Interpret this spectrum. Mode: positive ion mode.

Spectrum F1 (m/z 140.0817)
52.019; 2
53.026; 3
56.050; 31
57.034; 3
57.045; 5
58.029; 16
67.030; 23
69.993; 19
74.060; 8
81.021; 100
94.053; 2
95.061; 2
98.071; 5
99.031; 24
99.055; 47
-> The ion is C6H10N3O+. Estimated probability 1.00. tR 0.4 min.
Fragment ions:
- 56.050 C3H6N+ loss of C3H4N2O
- 57.045 C2H5N2+ loss of C4H5NO
- 58.029 C2H4NO+ loss of C4H6N2
- 67.030 C3H3N2+ loss of C3H7NO
- 74.060 C3H8NO+ loss of C3H2N2
- 98.071 C4H8N3+ loss of C2H2O
- 99.055 C4H7N2O+ loss of C2H3N

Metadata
Instrument: Q-Exactive plus
Study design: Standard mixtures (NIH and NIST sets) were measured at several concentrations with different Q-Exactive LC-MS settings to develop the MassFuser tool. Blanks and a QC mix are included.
Sample metadata: method: MS1 resolution 35K, TOP4; dose: 0.0001 relative concentration; run type: standard; material: NIST standard mixture
Data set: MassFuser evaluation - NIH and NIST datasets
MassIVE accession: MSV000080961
